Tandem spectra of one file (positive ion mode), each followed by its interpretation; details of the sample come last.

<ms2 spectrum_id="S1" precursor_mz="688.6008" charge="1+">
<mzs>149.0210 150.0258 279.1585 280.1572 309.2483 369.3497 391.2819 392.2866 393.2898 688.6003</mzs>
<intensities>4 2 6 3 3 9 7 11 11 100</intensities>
<ann>"" "" "" "" "" "C27H45+" "" "" "" "precursor"</ann>
</ms2>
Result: CE 20:5, C47H74O2, [M+NH4]+; cholesteryl ester by its class-specific fragments. Retention time: 543 s.

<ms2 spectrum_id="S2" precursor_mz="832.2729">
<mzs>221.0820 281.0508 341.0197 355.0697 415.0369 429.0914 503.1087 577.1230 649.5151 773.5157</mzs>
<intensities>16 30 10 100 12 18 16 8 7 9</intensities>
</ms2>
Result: No annotation. Retention time: 544 s.

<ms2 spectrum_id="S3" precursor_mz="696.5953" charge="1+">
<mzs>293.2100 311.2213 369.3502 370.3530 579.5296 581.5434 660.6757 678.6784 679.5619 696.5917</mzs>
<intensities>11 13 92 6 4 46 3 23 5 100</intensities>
<ann>"C18H29O3+" "C18H31O4+" "C27H45+" "" "C37H71O4+" "" "" "" "C45H75O4+" "precursor"</ann>
</ms2>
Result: Ion C45H78NO4+, likely [M+NH4]+ of C45H74O4; structure open. Class: Steroids and steroid derivatives. Retention time: 547 s.

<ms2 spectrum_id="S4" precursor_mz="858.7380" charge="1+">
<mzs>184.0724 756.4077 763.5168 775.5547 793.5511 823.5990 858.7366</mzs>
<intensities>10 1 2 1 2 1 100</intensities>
<ann>"C5H15NO4P+" "" "" "" "" "" "precursor"</ann>
</ms2>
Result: [M+H]+ of PC O-42:1, C50H100NO7P (rule-based lipid annotation). Sum composition; the individual chains are not resolved. Retention time: 548 s.

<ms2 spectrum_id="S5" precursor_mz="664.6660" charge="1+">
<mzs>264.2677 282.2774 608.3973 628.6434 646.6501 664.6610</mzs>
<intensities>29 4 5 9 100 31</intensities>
<ann>"C18H34N+" "" "" "" "C43H84NO2+" "precursor"</ann>
</ms2>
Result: Ion C43H86NO3+, likely [M+H]+ of C43H85NO3; structure open. Class: Sphingolipids. Retention time: 549 s.

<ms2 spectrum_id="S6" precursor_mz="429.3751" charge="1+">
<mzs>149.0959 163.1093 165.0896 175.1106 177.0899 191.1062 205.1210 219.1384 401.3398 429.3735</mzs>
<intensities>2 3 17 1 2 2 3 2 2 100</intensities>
<ann>"C10H13O+" "" "C10H13O2+" "C12H15O+" "C11H13O2+" "C12H15O2+" "C13H17O2+" "C14H19O2+" "C27H45O2+" "precursor"</ann>
</ms2>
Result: Composition C29H49O2+; not identified further. Class: Prenol lipids. Retention time: 553 s.
Structure candidates, most likely first: Cc1c(C)c2c(c(C)c1O)C=CC(C)(CCCC(C)CCCC(C)CCCC(C)C)O2 as [M+H]+, p=12%; Tocopherylquinone, CC1=C(C)C(=O)C(CCC(C)(O)CCCC(C)CCCC(C)CCCC(C)C)=C(C)C1=O as [M+H-H2O]+, p=9%; Cc1c(C)c2c(c(C)c1O)CCC(C)(CCCC(C)CCCC(C)CCCC(C)(C)O)O2 as [M+H-H2O]+, p=4%; 13-hydroxy-alpha-tocopherol, Cc1c(C)c2c(c(C)c1O)CCC(C)(CCCC(C)CCCC(C)CCCC(C)CO)O2 as [M+H-H2O]+, p=3%; not listed, p=72%

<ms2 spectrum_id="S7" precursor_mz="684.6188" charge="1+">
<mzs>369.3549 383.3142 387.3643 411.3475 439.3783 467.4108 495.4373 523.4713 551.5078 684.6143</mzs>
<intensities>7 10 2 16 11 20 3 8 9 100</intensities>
<ann>"" "C23H43O4+" "" "C25H47O4+" "C27H51O4+" "C29H55O4+" "C31H59O4+" "C33H63O4+" "C38H65NO+•" "precursor"</ann>
</ms2>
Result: Composition C41H82NO6+; not identified further. Class: Glycerolipids. Retention time: 553 s.

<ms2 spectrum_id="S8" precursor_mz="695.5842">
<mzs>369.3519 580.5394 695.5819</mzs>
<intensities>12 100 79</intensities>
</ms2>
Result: No annotation. Retention time: 556 s.

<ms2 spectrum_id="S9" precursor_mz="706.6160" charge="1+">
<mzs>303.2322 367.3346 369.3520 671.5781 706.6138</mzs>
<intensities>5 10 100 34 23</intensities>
<ann>"C20H31O2+" "C27H43+" "C27H45+" "C47H75O2+" "precursor"</ann>
</ms2>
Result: [M+NH4]+ of CE 20:4;O, C47H76O3. Retention time: 557 s.

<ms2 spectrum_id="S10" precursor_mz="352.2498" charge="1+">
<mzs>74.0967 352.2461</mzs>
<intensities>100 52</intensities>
<ann>"C4H12N+" "precursor"</ann>
</ms2>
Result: Composition C20H34NO4+; not identified further. Retention time: 577 s.

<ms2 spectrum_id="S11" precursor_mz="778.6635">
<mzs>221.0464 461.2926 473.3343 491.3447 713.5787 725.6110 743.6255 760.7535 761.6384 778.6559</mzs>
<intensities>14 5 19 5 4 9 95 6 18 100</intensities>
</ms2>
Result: Unassigned. Retention time: 577 s.

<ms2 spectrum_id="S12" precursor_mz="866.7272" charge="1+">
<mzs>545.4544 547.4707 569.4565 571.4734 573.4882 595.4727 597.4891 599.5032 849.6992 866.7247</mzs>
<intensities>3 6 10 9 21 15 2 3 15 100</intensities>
<ann>"C35H61O4+" "C35H63O4+" "C37H61O4+" "C37H63O4+" "C37H65O4+" "C39H63O4+" "C39H65O4+" "C39H67O4+" "C55H93O6+" "precursor"</ann>
</ms2>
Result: [M+NH4]+ of TG 52:7, C55H92O6 (rule-based lipid annotation). Retention time: 583 s.

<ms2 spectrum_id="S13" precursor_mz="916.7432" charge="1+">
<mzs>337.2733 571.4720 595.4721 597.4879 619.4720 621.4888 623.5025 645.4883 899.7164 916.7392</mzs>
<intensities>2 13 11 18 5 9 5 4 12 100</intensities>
<ann>"C21H37O3+" "C37H63O4+" "C39H63O4+" "C39H65O4+" "C41H63O4+" "C41H65O4+" "C41H67O4+" "C43H65O4+" "C59H95O6+" "precursor"</ann>
</ms2>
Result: Level 3: TG 56:10 | C59H94O6 | [M+NH4]+. Retention time: 583 s.

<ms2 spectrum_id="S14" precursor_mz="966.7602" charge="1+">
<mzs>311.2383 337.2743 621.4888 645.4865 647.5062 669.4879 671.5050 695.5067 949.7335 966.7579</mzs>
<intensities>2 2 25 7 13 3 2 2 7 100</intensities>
<ann>"C22H31O+" "C21H37O3+" "" "C43H65O4+" "" "C45H65O4+" "C45H67O4+" "" "" "precursor"</ann>
</ms2>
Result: Composition C63H100NO6+; not identified further. Class: Glycerolipids. Retention time: 586 s.

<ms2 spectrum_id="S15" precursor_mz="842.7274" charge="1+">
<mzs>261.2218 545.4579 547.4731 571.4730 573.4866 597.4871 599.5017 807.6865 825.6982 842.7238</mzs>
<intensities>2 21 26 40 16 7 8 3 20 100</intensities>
<ann>"C18H29O+" "C35H61O4+" "C35H63O4+" "C37H63O4+" "C37H65O4+" "C39H65O4+" "C39H67O4+" "C53H91O5+" "C53H93O6+" "precursor"</ann>
</ms2>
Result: triacylglycerol; TG 50:5; C53H92O6; [M+NH4]+. Only the total of carbons and double bonds is known. Retention time: 587 s.

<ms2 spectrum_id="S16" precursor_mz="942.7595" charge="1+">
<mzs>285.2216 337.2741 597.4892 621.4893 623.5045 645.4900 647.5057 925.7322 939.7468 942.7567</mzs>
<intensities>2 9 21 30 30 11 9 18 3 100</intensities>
<ann>"C20H29O+" "C21H37O3+" "" "" "" "C43H65O4+" "C43H67O4+" "" "" "precursor"</ann>
</ms2>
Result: Composition C61H100NO6+; not identified further. Class: Glycerolipids. Retention time: 588 s.

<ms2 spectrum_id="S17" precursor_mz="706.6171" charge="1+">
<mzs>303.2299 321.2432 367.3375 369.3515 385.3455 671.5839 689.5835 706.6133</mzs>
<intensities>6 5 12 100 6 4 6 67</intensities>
<ann>"C20H31O2+" "C20H33O3+" "C27H43+" "C27H45+" "C27H45O+" "" "C47H77O3+" "precursor"</ann>
</ms2>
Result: [M+NH4]+ of CE 20:4;O, C47H76O3. Retention time: 590 s.

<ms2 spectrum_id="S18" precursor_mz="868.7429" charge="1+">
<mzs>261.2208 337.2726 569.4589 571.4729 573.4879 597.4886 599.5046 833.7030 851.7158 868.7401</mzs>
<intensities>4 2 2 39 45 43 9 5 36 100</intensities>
<ann>"C18H29O+" "C21H37O3+" "C37H61O4+" "C37H63O4+" "C37H65O4+" "C39H65O4+" "C39H67O4+" "C55H93O5+" "C55H95O6+" "precursor"</ann>
</ms2>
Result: [M+NH4]+ of TG 52:6, C55H94O6 (rule-based lipid annotation). Retention time: 591 s.

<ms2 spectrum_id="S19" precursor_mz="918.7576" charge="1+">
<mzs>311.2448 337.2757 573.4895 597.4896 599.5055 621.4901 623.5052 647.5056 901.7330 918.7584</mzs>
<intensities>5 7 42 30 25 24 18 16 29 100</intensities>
<ann>"" "C24H35N+•" "" "" "" "C41H65O4+" "C41H67O4+" "C43H67O4+" "" "precursor"</ann>
</ms2>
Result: Composition C59H100NO6+; not identified further. Class: Glycerolipids. Retention time: 593 s.

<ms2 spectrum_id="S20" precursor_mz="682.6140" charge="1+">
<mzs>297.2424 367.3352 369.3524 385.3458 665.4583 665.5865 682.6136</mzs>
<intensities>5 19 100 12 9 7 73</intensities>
<ann>"C18H33O3+" "C27H43+" "C27H45+" "C27H45O+" "" "C45H77O3+" "precursor"</ann>
</ms2>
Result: [M+NH4]+ of CE 18:2;O, C45H76O3. Retention time: 595 s.

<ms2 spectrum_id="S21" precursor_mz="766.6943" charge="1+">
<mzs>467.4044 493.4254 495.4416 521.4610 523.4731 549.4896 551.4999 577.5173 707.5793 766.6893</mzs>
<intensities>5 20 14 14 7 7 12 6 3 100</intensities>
<ann>"" "C31H57O4+" "C31H59O4+" "" "C33H63O4+" "C35H65O4+" "C35H67O4+" "C37H69O4+" "" "precursor"</ann>
</ms2>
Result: Lipid: TG 44:1 (C47H88O6, [M+NH4]+). Retention time: 595 s.

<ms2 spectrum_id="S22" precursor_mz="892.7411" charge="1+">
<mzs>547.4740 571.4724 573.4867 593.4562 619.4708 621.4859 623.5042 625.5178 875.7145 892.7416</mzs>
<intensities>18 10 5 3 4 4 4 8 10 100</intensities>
<ann>"" "C37H63O4+" "C37H65O4+" "C39H61O4+" "C41H63O4+" "C41H65O4+" "C41H67O4+" "C41H69O4+" "C57H95O6+" "precursor"</ann>
</ms2>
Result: Composition C57H98NO6+; not identified further. Class: Glycerolipids. Retention time: 596 s.

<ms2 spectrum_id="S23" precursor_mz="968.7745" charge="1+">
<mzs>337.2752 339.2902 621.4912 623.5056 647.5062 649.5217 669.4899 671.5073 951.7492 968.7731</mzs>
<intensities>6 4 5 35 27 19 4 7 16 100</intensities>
<ann>"" "C21H39O3+" "" "" "" "" "C45H65O4+" "C41H69NO6+•" "" "precursor"</ann>
</ms2>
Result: Composition C63H102NO6+; not identified further. Class: Glycerolipids. Retention time: 596 s.

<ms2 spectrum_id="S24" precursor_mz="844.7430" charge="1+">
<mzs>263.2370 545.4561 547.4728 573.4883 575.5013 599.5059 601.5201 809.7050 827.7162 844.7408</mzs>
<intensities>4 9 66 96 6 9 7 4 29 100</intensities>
<ann>"C18H31O+" "C35H61O4+" "C35H63O4+" "C37H65O4+" "C37H67O4+" "C39H67O4+" "C39H69O4+" "C53H93O5+" "" "precursor"</ann>
</ms2>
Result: Level 3: TG 50:4 | C53H94O6 | [M+NH4]+. Retention time: 598 s.

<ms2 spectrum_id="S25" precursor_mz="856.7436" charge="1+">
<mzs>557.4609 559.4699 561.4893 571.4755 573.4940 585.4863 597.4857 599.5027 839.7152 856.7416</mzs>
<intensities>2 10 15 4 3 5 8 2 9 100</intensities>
<ann>"" "C36H63O4+" "C36H65O4+" "" "" "C38H65O4+" "C39H65O4+" "C39H67O4+" "C54H95O6+" "precursor"</ann>
</ms2>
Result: Composition C54H98NO6+; not identified further. Class: Glycerolipids. Retention time: 598 s.

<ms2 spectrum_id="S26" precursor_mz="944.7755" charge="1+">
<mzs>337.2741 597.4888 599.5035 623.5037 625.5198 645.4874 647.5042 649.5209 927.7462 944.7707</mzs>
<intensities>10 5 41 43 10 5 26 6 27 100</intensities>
<ann>"C21H37O3+" "" "C39H67O4+" "C41H67O4+" "C41H69O4+" "C43H65O4+" "C43H67O4+" "C43H69O4+" "C61H99O6+" "precursor"</ann>
</ms2>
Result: Lipid: TG 58:10 (C61H98O6, [M+NH4]+). Retention time: 598 s.

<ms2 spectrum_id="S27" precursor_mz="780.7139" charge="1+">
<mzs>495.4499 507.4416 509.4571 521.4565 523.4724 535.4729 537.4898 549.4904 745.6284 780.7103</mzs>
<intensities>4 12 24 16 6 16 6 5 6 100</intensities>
<ann>"" "C32H59O4+" "C32H61O4+" "C33H61O4+" "C33H63O4+" "C34H63O4+" "C34H65O4+" "" "" "precursor"</ann>
</ms2>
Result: triacylglycerol; TG 45:1; C48H90O6; [M+NH4]+. Sum composition; the individual chains are not resolved. Retention time: 600 s.

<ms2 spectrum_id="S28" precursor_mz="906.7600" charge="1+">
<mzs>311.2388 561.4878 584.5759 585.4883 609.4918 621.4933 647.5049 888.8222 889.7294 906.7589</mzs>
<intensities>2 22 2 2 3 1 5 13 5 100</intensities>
<ann>"" "C36H65O4+" "C40H74NO+" "C38H65O4+" "C36H67NO6+•" "" "C43H67O4+" "" "C58H97O6+" "precursor"</ann>
</ms2>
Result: [M+NH4]+ of TG 55:8, C58H96O6 (rule-based lipid annotation). Retention time: 601 s.

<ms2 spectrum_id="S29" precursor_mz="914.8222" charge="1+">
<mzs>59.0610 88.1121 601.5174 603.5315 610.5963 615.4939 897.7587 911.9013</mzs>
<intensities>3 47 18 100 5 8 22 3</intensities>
<ann>"" "" "C39H69O4+" "C39H71O4+" "" "C39H67O5+" "" ""</ann>
</ms2>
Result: Composition C58H108NO6+; not identified further. Class: Glycerolipids. Retention time: 603 s.

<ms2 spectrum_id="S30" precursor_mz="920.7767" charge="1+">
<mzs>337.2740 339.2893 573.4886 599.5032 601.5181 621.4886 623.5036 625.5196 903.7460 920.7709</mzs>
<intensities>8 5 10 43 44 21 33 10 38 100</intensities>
<ann>"C21H37O3+" "C21H39O3+" "" "C39H67O4+" "C39H69O4+" "C41H65O4+" "C41H67O4+" "C41H69O4+" "C59H99O6+" "precursor"</ann>
</ms2>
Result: Composition C59H102NO6+; not identified further. Class: Glycerolipids. Retention time: 603 s.

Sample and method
Source: Mus musculus
Material: plasma
Strain: C57BL/6
Time: 24 weeks of age
Treatment: high-fat diet, diet reversed to control
Dataset: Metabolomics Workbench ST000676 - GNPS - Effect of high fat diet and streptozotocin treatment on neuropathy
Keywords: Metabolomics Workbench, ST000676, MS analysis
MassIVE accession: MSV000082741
